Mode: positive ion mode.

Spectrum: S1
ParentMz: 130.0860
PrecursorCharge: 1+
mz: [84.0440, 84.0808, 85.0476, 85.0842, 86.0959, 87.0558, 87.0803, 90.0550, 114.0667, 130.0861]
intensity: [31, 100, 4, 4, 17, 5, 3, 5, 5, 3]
annotation: ["C4H6NO+", "C5H10N+", null, null, "C5H12N+", null, null, "C3H8NO2+", null, "precursor"]
ID: The ion is C6H12NO2+. Class: Carboxylic acids and derivatives. Confidence 1.00. Retention time: 15 s.

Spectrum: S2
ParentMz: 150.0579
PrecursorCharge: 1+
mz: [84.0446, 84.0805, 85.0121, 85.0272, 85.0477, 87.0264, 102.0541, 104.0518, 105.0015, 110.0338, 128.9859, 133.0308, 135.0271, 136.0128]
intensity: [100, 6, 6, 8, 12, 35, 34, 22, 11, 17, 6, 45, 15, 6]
annotation: ["C4H6NO+", "C5H10N+", null, "C4H5O2+", null, "C4H7S+", "C4H8NO2+", "C4H10NS+", null, null, null, "C5H9O2S+", null, null]
ID: The ion is C5H12NO2S+. Confidence 1.00. Retention time: 19 s.

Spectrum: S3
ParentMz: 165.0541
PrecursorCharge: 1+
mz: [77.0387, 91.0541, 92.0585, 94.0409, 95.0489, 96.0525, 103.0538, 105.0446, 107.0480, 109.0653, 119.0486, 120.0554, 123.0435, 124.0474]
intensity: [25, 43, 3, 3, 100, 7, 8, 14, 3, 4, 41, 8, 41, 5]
annotation: ["C6H5+", "C7H7+", null, null, "C6H7O+", null, "C8H7+", null, null, null, "C8H7O+", null, "C7H7O2+", null]
ID: The ion is C9H9O3+. Confidence 1.00. Retention time: 21 s.

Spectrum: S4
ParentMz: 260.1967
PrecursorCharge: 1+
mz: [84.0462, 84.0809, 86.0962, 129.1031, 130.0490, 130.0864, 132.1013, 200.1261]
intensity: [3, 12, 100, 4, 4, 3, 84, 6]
annotation: [null, "C5H10N+", "C5H12N+", null, null, null, "C6H14NO2+", null]
ID: Ion C12H26N3O3+, likely [M+H]+ of C12H25N3O3; structure open. Confidence 0.98. Retention time: 23 s.

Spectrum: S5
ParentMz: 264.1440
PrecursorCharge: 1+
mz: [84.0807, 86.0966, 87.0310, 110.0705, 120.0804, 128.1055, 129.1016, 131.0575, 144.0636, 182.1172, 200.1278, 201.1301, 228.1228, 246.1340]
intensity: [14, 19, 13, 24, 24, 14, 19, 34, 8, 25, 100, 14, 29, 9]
annotation: ["C5H10N+", "C5H12N+", null, null, "C8H10N+", null, null, null, null, "C10H16NO2+", "C10H18NO3+", null, "C11H18NO4+", "C11H20NO5+"]
ID: Ion C11H22NO6+, likely [M+H]+ of C11H21NO6; structure open. Confidence 0.94. Retention time: 26 s.
Candidates for C11H21NO6 [M+H]+, with the chance of each: CC(C)CC(NCC(=O)C(O)C(O)CO)C(=O)O, p=19%; CC(C)CC(NCC1(O)OCC(O)C1O)C(=O)O (in silico), p=16%; none of these, p=65%

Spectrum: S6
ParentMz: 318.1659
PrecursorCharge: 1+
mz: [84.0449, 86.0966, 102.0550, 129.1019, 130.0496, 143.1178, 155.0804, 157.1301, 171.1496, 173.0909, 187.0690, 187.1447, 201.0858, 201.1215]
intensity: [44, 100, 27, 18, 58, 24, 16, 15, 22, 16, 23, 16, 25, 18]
annotation: ["C4H6NO+", "C5H12N+", "C4H8NO2+", "C6H13N2O+", "C5H8NO3+", "C7H15N2O+", "C7H11N2O2+", null, "C9H19N2O+", "C7H13N2O3+", null, null, "C8H13N2O4+", null]
ID: Ion C13H24N3O6+, likely [M+H]+ of C13H23N3O6; structure open. Confidence 0.99. Retention time: 27 s.
Candidates for C13H23N3O6 [M+H]+, with the chance of each: Leu-Gly-Glu, CC(C)CC(N)C(=O)NCC(=O)NC(CCC(=O)O)C(=O)O, p=7%; Gly-Leu-Glu, CC(C)CC(NC(=O)CN)C(=O)NC(CCC(=O)O)C(=O)O, p=4%; none of these, p=89%

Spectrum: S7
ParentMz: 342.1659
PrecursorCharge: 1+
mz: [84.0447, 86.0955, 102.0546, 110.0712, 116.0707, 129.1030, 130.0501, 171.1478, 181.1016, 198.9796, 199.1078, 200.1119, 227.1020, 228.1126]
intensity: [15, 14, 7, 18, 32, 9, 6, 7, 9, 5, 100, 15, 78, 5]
annotation: ["C4H6NO+", "C5H12N+", "C4H8NO2+", "C5H8N3+", "C5H10NO2+", null, "C5H8NO3+", "C9H19N2O+", "C14H13+", null, "C9H15N2O3+", null, "C10H15N2O4+", "C13H14N3O+"]
ID: Ion C15H24N3O6+, likely [M+H]+ of C15H23N3O6; structure open. Confidence 0.91. Retention time: 28 s.
Candidates for C15H23N3O6 [M+H]+, with the chance of each: Pro-Glu-Pro, O=C(O)CCC(NC(=O)C1CCCN1)C(=O)N1CCCC1C(=O)O, p=24%; none of these, p=76%

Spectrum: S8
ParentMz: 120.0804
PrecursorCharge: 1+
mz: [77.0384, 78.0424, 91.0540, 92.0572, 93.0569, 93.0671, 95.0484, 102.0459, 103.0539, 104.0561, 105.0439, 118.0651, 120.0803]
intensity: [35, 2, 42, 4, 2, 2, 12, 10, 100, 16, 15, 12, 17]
annotation: ["C6H5+", null, "C7H7+", null, null, null, null, null, "C8H7+", null, null, null, "precursor"]
ID: The ion is C8H10N+. May be an in-source fragment. Confidence 1.00. Retention time: 30 s.

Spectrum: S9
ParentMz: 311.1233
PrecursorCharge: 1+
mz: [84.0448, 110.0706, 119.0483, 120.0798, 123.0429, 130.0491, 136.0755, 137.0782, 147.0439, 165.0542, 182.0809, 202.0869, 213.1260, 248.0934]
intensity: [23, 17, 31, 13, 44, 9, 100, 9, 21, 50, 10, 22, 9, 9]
annotation: ["C4H6NO+", null, "C8H7O+", "C8H10N+ phenylalanine immonium", "C7H7O2+", "C5H8NO3+ from *C(=O)CCC(N)C(=O)O", "C8H10NO+ tyrosine immonium", null, "C9H7O2+", "C9H9O3+ from *C(Cc1ccc(O)cc1)C(=O)O", "C9H12NO3+ from *NC(Cc1ccc(O)cc1)C(=O)O", null, null, null]
ID: C14H18N2O6, seen as [M+H]+; assigned to Glutamyltyrosine, NC(CCC(=O)NC(Cc1ccc(O)cc1)C(=O)O)C(=O)O. Class: Carboxylic acids and derivatives. Confidence 0.93. Retention time: 38 s.
Candidates for C14H18N2O6 [M+H]+, with the chance of each: Glutamyltyrosine, NC(CCC(=O)NC(Cc1ccc(O)cc1)C(=O)O)C(=O)O, p=93%; none of these, p=7%

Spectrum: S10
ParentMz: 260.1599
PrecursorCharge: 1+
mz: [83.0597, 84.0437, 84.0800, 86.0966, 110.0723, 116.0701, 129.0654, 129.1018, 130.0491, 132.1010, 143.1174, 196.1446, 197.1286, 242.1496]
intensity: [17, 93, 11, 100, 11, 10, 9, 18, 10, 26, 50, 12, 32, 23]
annotation: ["C4H7N2+", "C4H6NO+", "C5H10N+", "C5H12N+", null, "C5H10NO2+", "C5H9N2O2+", "C6H13N2O+", "C5H8NO3+", "C6H14NO2+", "C7H15N2O+", "C10H18N3O+", "C10H17N2O2+", "C11H20N3O3+"]
ID: Ion C11H22N3O4+, likely [M+H]+ of C11H21N3O4; structure open. Confidence 0.96. Retention time: 40 s.
Candidates for C11H21N3O4 [M+H]+, with the chance of each: Gln-Ile, CCC(C)C(NC(=O)C(N)CCC(N)=O)C(=O)O, p=13%; Gln-Leu, CC(C)CC(NC(=O)C(N)CCC(N)=O)C(=O)O, p=4%; none of these, p=83%

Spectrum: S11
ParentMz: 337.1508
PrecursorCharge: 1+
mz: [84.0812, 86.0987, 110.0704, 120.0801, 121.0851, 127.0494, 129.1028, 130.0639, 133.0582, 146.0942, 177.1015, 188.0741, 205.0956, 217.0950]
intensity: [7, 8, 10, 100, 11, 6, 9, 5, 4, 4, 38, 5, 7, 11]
annotation: ["C5H10N+", null, "C5H8N3+", "C8H10N+", null, "C5H7N2O2+", "C6H13N2O+", "C9H8N+", null, null, "C10H13N2O+", null, "C11H13N2O2+", null]
ID: Ion C15H21N4O5+, likely [M+H]+ of C15H20N4O5; structure open. Confidence 0.97. Retention time: 57 s.

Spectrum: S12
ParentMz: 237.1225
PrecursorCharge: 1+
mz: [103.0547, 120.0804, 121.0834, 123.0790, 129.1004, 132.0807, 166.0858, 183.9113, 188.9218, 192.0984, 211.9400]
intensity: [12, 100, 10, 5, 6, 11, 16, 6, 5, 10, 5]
annotation: ["C8H7+", "C8H10N+", null, null, null, "C9H10N+", "C9H12NO2+", null, null, null, null]
ID: Ion C12H17N2O3+, likely [M+H]+ of C12H16N2O3; structure open. Class: Carboxylic acids and derivatives. Confidence 0.95. Retention time: 63 s.
Candidates for C12H16N2O3 [M+H]+, with the chance of each: 2-(ethylcarbamoylamino)-3-phenylpropanoic acid, CCNC(=O)NC(Cc1ccccc1)C(=O)O, p=14%; Ala-phe, CC(N)C(=O)NC(Cc1ccccc1)C(=O)O, p=11%; beta-Ala-Phe, NCCC(=O)NC(Cc1ccccc1)C(=O)O, p=5%; none of these, p=70%

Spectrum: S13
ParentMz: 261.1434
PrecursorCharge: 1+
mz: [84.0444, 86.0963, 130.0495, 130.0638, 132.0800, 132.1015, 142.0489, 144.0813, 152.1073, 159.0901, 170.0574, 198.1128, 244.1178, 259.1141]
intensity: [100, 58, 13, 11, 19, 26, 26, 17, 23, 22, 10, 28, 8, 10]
annotation: ["C4H6NO+", "C5H12N+", "C5H8NO3+", null, null, "C6H14NO2+", "C6H8NO3+", null, "C9H14NO+", null, null, "C10H16NO3+", null, null]
ID: Formula C11H20N2O5, ion [M+H]+. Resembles gamma-Glutamylleucine (CC(C)CC(NC(=O)CCC(N)C(=O)O)C(=O)O) but not peak for peak; possibly an isomer. Class: Carboxylic acids and derivatives. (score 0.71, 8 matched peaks). Retention time: 72 s.

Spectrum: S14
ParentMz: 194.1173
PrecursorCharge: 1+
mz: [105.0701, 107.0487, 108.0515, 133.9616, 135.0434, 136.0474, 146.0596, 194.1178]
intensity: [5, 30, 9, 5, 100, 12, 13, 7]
annotation: ["C8H9+", "C7H7O+", null, null, "C8H7O2+", null, "C9H8NO+", "precursor"]
ID: The ion is C11H16NO2+. Confidence 0.99. Retention time: 99 s.
Candidates for C11H16NO2 [M]+, with the chance of each: (4-carboxyphenyl)methyl-trimethylazanium, C[N+](C)(C)Cc1ccc(C(=O)O)cc1, p=15%; C[N+](C)(C)CC(=O)c1ccc(O)cc1 (in silico), p=7%; none of these, p=78%

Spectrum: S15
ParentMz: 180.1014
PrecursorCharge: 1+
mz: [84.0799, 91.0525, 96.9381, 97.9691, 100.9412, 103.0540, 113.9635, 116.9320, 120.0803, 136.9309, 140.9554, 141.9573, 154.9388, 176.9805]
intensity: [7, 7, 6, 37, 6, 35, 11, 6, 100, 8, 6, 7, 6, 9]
annotation: ["C5H10N+", null, null, null, null, "C8H7+", null, null, "C8H10N+", null, null, null, null, null]
ID: Ion C10H14NO2+, likely [M+H]+ of C10H13NO2; structure open. Confidence 0.90. Retention time: 101 s.
Candidates for C10H13NO2 [M+H]+, with the chance of each: Methyl l-phenylalaninate, COC(=O)C(N)Cc1ccccc1, p=17%; none of these, p=83%

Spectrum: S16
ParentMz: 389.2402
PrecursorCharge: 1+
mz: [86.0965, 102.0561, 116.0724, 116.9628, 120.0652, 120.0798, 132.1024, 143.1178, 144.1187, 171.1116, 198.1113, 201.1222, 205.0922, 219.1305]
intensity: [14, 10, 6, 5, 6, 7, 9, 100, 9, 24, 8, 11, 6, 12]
annotation: ["C5H12N+", null, null, null, "C4H10NO3+", "C8H10N+", "C6H14NO2+", "C7H15N2O+", null, "C8H15N2O2+", "C10H16NO3+", "C9H17N2O3+", "C6H13N4O4+", null]
ID: Ion C17H33N4O6+, likely [M+H]+ of C17H32N4O6; structure open. Confidence 0.93. Retention time: 123 s.

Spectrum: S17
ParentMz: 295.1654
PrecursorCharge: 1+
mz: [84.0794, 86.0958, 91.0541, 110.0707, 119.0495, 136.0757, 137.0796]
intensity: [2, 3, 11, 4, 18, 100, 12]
annotation: [null, null, "C7H7+", null, "C8H7O+", "C8H10NO+", null]
ID: [M+H]+ of C15H22N2O4: H-Tyr-Leu-OH, CC(C)CC(NC(=O)C(N)Cc1ccc(O)cc1)C(=O)O, or an isomer much like it. Class: Carboxylic acids and derivatives. Confidence 0.95. Retention time: 138 s.
Candidates for C15H22N2O4 [M+H]+, with the chance of each: H-Tyr-Leu-OH, CC(C)CC(NC(=O)C(N)Cc1ccc(O)cc1)C(=O)O, p=41%; H-Tyr-Ile-OH, CCC(C)C(NC(=O)C(N)Cc1ccc(O)cc1)C(=O)O, p=9%; none of these, p=50%

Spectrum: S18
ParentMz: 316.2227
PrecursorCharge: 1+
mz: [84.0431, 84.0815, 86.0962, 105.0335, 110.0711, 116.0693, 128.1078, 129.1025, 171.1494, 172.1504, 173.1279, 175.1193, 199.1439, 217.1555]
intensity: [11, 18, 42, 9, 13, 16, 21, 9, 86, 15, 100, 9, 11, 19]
annotation: [null, "C5H10N+", "C5H12N+", "C7H5O+", "C5H8N3+", null, null, "C6H13N2O+", "C9H19N2O+", null, "C8H17N2O2+", null, "C10H19N2O2+", null]
ID: Ion C15H30N3O4+, likely [M+H]+ of C15H29N3O4; structure open. Confidence 0.93. Retention time: 139 s.

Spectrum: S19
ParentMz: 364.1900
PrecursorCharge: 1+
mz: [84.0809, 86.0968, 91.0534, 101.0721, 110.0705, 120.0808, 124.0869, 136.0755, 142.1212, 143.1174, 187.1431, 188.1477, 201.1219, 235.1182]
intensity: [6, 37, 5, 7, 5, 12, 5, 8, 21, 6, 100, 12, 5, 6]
annotation: ["C5H10N+", "C5H12N+", "C7H7+", null, "C5H8N3+", "C8H10N+", "C6H10N3+", "C8H10NO+", null, "C7H15N2O+", "C9H19N2O2+", null, "C9H17N2O3+", null]
ID: Ion C15H30N3O5S+, likely [M+H]+ of C15H29N3O5S; structure open. Confidence 0.92. Retention time: 142 s.

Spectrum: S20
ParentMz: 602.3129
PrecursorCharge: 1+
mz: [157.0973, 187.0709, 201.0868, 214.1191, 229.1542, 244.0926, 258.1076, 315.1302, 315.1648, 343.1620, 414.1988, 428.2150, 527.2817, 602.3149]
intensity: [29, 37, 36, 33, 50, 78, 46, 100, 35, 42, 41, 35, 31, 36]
annotation: ["C7H13N2O2+", "C7H11N2O4+", null, null, "C11H21N2O3+", null, "C10H16N3O5+", null, null, "C16H25NO7+•", null, null, "C23H39N6O8+", "precursor"]
ID: Ion C25H44N7O10+, likely [M+H]+ of C25H43N7O10; structure open. Class: Polypeptides. Confidence 0.91. Retention time: 148 s.

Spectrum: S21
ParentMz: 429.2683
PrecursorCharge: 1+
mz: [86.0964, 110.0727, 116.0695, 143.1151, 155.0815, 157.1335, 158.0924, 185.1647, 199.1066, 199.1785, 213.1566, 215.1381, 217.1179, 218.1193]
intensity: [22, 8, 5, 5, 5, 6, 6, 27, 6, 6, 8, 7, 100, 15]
annotation: ["C5H12N+", null, "C5H10NO2+", null, "C7H11N2O2+", "C8H17N2O+", "C6H12N3O2+", "C10H21N2O+", "C9H15N2O3+", null, null, "C10H19N2O3+", "C9H17N2O4+", null]
ID: Ion C20H37N4O6+, likely [M+H]+ of C20H36N4O6; structure open. Class: Polypeptides. Confidence 0.93. Retention time: 149 s.

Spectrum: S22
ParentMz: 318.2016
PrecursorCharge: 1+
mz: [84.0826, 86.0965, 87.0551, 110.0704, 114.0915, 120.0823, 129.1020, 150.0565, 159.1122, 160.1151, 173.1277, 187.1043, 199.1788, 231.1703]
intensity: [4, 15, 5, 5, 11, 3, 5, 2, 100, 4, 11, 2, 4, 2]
annotation: [null, "C5H12N+", "C3H7N2O+", "C5H8N3+", "C6H12NO+", null, "C6H13N2O+", null, "C7H15N2O2+", null, "C8H17N2O2+", null, null, null]
ID: Ion C14H28N3O5+, likely [M+H]+ of C14H27N3O5; structure open. Class: Carboxylic acids and derivatives. Confidence 0.97. Retention time: 150 s.
Candidates for C14H27N3O5 [M+H]+, with the chance of each: Ser-Val-Leu, CC(C)CC(NC(=O)C(NC(=O)C(N)CO)C(C)C)C(=O)O, p=14%; Ser-Val-Ile, CCC(C)C(NC(=O)C(NC(=O)C(N)CO)C(C)C)C(=O)O, p=7%; none of these, p=79%

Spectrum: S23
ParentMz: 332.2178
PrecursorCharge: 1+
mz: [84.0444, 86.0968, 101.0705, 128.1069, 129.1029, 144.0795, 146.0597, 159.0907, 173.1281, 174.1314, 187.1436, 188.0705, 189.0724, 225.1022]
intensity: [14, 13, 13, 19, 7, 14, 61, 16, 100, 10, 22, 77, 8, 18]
annotation: ["C4H6NO+", "C5H12N+", "C4H9N2O+", "C7H14NO+", "C6H13N2O+", "C10H10N+", "C9H8NO+", "C10H11N2+", "C8H17N2O2+", null, "C9H19N2O2+", null, null, null]
ID: Ion C15H30N3O5+, likely [M+H]+ of C15H29N3O5; structure open. Confidence 0.98. Retention time: 151 s.
Candidates for C15H29N3O5 [M+H]+, with the chance of each: Thr-Val-Leu, CC(C)CC(NC(=O)C(NC(=O)C(N)C(C)O)C(C)C)C(=O)O, p=13%; Thr-Val-Ile, CCC(C)C(NC(=O)C(NC(=O)C(N)C(C)O)C(C)C)C(=O)O, p=7%; none of these, p=80%

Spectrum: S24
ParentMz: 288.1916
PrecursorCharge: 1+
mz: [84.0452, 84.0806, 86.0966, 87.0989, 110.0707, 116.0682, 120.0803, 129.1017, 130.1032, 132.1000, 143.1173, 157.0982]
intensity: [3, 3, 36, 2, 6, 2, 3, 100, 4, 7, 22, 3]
annotation: [null, null, "C5H12N+", null, "C5H8N3+", null, null, "C6H13N2O+", null, null, "C7H15N2O+", null]
ID: Ion C13H26N3O4+, likely [M+H]+ of C13H25N3O4; structure open. Class: Carboxylic acids and derivatives. Confidence 0.95. Retention time: 153 s.
Candidates for C13H25N3O4 [M+H]+, with the chance of each: Gly-Val-Leu, CC(C)CC(NC(=O)C(NC(=O)CN)C(C)C)C(=O)O, p=32%; Gly-Val-Ile, CCC(C)C(NC(=O)C(NC(=O)CN)C(C)C)C(=O)O, p=7%; none of these, p=61%

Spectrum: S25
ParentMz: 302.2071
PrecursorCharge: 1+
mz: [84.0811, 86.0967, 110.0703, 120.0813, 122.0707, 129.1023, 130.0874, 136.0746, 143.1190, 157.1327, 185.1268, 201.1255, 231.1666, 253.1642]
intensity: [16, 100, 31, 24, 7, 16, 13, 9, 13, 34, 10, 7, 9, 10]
annotation: ["C5H10N+", "C5H12N+", "C5H8N3+", "C8H10N+", "C6H8N3+", "C6H13N2O+", null, "C8H10NO+", null, "C8H17N2O+", null, null, null, null]
ID: Ion C14H28N3O4+, likely [M+H]+ of C14H27N3O4; structure open. Confidence 0.94. Retention time: 155 s.

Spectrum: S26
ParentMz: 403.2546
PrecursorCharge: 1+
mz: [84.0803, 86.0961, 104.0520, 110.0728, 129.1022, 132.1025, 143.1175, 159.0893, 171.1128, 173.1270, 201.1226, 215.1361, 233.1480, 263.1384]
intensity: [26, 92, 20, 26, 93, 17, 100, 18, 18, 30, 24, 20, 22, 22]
annotation: ["C5H10N+", "C5H12N+", null, null, "C6H13N2O+", "C6H14NO2+", "C7H15N2O+", null, "C8H15N2O2+", "C8H17N2O2+", "C9H17N2O3+", null, "C10H21N2O4+", null]
ID: Ion C18H35N4O6+, likely [M+H]+ of C18H34N4O6; structure open. Confidence 0.91. Retention time: 172 s.

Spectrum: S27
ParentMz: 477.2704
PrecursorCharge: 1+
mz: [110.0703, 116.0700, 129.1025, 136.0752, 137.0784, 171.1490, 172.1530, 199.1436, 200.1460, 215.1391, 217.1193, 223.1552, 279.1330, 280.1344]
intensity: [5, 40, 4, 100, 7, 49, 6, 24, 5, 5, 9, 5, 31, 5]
annotation: ["C5H8N3+", "C5H10NO2+", "C6H13N2O+", "C8H10NO+", null, "C9H19N2O+", null, "C10H19N2O2+", null, "C10H19N2O3+", null, "C11H19N4O+", "C14H19N2O4+", null]
ID: Ion C24H37N4O6+, likely [M+H]+ of C24H36N4O6; structure open. Confidence 0.97. Retention time: 173 s.
Candidates for C24H36N4O6 [M+H]+, with the chance of each: CC(C)C(N)C(=O)NC(C(=O)NC(Cc1ccc(O)cc1)C(=O)N1CCCC1C(=O)O)C(C)C (in silico), p=22%; none of these, p=78%

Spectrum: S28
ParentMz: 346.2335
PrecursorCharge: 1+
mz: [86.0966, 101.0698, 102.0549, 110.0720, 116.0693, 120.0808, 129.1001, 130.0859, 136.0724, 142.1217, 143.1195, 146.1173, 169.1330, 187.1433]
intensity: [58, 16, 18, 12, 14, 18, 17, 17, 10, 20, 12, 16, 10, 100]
annotation: ["C5H12N+", "C4H9N2O+", "C4H8NO2+", null, null, "C8H10N+", null, "C6H12NO2+", null, "C8H16NO+", null, "C7H16NO2+", "C9H17N2O+", "C9H19N2O2+"]
ID: Ion C16H32N3O5+, likely [M+H]+ of C16H31N3O5; structure open. Class: Polypeptides. Confidence 0.90. Retention time: 175 s.
Candidates for C16H31N3O5 [M+H]+, with the chance of each: Thr-Ile-Leu, CCC(C)C(NC(=O)C(N)C(C)O)C(=O)NC(CC(C)C)C(=O)O, p=10%; Thr-Ile-Ile, CCC(C)C(NC(=O)C(NC(=O)C(N)C(C)O)C(C)CC)C(=O)O, p=8%; Thr-Leu-Ile, CCC(C)C(NC(=O)C(CC(C)C)NC(=O)C(N)C(C)O)C(=O)O, p=5%; Thr-Leu-Leu, CC(C)CC(NC(=O)C(CC(C)C)NC(=O)C(N)C(C)O)C(=O)O, p=4%; none of these, p=73%

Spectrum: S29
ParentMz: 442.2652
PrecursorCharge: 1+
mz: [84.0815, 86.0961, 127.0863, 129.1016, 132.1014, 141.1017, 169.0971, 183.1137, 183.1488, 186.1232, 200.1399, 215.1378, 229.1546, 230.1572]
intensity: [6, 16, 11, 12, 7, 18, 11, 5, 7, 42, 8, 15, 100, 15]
annotation: ["C5H10N+", "C5H12N+", "C6H11N2O+", "C6H13N2O+", "C6H14NO2+", "C7H13N2O+", "C8H13N2O2+", null, "C10H19N2O+", "C8H16N3O2+", null, "C10H19N2O3+", "C11H21N2O3+", null]
ID: Ion C20H36N5O6+, likely [M+H]+ of C20H35N5O6; structure open. Confidence 0.95. Retention time: 176 s.
Candidates for C20H35N5O6 [M+H]+, with the chance of each: CCC(C)C(NC(=O)C1CCCN1C(=O)C(NC(=O)C(N)CC(N)=O)C(C)C)C(=O)O (in silico), p=12%; CC(C)CC(NC(=O)C1CCCN1C(=O)C(NC(=O)C(N)CC(N)=O)C(C)C)C(=O)O (in silico), p=6%; none of these, p=82%

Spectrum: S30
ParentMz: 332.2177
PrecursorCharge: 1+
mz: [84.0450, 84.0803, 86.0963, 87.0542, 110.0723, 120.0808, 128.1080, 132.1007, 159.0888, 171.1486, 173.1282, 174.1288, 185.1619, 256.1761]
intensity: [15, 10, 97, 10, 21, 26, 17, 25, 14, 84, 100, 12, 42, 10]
annotation: ["C4H6NO+", "C5H10N+", "C5H12N+", "C3H7N2O+", null, "C8H10N+", null, "C6H14NO2+", null, "C9H19N2O+", "C8H17N2O2+", null, null, null]
ID: Ion C15H30N3O5+, likely [M+H]+ of C15H29N3O5; structure open. Confidence 0.99. Retention time: 177 s.
Candidates for C15H29N3O5 [M+H]+, with the chance of each: Thr-Val-Leu, CC(C)CC(NC(=O)C(NC(=O)C(N)C(C)O)C(C)C)C(=O)O, p=8%; Ser-Ile-Ile, CCC(C)C(NC(=O)C(NC(=O)C(N)CO)C(C)CC)C(=O)O, p=7%; Ser-Ile-Leu, CCC(C)C(NC(=O)C(N)CO)C(=O)NC(CC(C)C)C(=O)O, p=3%; Thr-Val-Ile, CCC(C)C(NC(=O)C(NC(=O)C(N)C(C)O)C(C)C)C(=O)O, p=3%; none of these, p=79%

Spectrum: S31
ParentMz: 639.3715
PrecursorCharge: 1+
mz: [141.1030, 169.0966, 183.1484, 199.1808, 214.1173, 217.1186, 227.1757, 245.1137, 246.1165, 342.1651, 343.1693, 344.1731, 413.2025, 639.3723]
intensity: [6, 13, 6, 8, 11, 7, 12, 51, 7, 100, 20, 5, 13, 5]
annotation: [null, "C8H13N2O2+", "C10H19N2O+", "C11H23N2O+", "C9H16N3O3+", null, "C12H23N2O2+", "C11H13N6O+", null, "C15H24N3O6+", null, null, "C18H29N4O7+", "precursor"]
ID: Ion C30H51N6O9+, likely [M+H]+ of C30H50N6O9; structure open. Confidence 0.94. Retention time: 179 s.

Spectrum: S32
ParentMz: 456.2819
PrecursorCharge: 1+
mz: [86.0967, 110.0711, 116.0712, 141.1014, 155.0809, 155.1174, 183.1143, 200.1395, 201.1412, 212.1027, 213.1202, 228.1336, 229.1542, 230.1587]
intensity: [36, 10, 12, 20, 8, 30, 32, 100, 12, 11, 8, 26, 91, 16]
annotation: ["C5H12N+", "C5H8N3+", "C5H10NO2+", "C7H13N2O+", "C7H11N2O2+", "C8H15N2O+", null, "C9H18N3O2+", null, "C9H14N3O3+", null, "C10H18N3O3+", "C11H21N2O3+", null]
ID: Ion C21H38N5O6+, likely [M+H]+ of C21H37N5O6; structure open. Confidence 0.95. Retention time: 196 s.
Candidates for C21H37N5O6 [M+H]+, with the chance of each: CC(C)CC(NC(=O)C(N)CC(N)=O)C(=O)NC(CC(C)C)C(=O)N1CCCC1C(=O)O (in silico), p=5%; CCC(C)C(NC(=O)C(N)CC(N)=O)C(=O)NC(CC(C)C)C(=O)N1CCCC1C(=O)O (in silico), p=4%; CCC(C)C(NC(=O)C(CC(C)C)NC(=O)C(N)CC(N)=O)C(=O)N1CCCC1C(=O)O (in silico), p=3%; none of these, p=88%

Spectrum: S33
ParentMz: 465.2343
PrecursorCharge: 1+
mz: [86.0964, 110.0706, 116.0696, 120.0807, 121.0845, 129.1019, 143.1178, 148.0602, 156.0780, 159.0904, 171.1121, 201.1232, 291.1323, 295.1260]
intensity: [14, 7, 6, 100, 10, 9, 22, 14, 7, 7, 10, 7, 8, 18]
annotation: ["C5H12N+", "C5H8N3+", "C5H10NO2+", "C8H10N+", null, "C6H13N2O+", "C7H15N2O+", "C5H10NO4+", null, "C10H11N2+", "C8H15N2O2+", "C9H17N2O3+", "C15H19N2O4+", null]
ID: Ion C22H33N4O7+, likely [M+H]+ of C22H32N4O7; structure open. Class: Polypeptides. Confidence 0.93. Retention time: 196 s.
Candidates for C22H32N4O7 [M+H]+, with the chance of each: CC(C)CC(NC(=O)CN)C(=O)NC(Cc1ccccc1)C(=O)NC(CCC(=O)O)C(=O)O (in silico), p=16%; CCC(C)C(NC(=O)CN)C(=O)NC(Cc1ccccc1)C(=O)NC(CCC(=O)O)C(=O)O (in silico), p=4%; none of these, p=80%

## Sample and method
Organism or sample type: Mus musculus
Acquired on: maXis
Study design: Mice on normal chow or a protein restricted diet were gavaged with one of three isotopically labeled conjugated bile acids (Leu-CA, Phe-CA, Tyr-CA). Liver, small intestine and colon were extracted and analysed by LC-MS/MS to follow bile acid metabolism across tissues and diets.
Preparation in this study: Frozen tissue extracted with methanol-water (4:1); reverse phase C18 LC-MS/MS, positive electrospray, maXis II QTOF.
Latitude and longitude as deposited: 32.88 N, 117.23 W
Medium: normal chow
Extract: methanol-water (4:1)
Treatment: gavage of labeled Tyr-CA
Material: small intestine
Sex: male
Method: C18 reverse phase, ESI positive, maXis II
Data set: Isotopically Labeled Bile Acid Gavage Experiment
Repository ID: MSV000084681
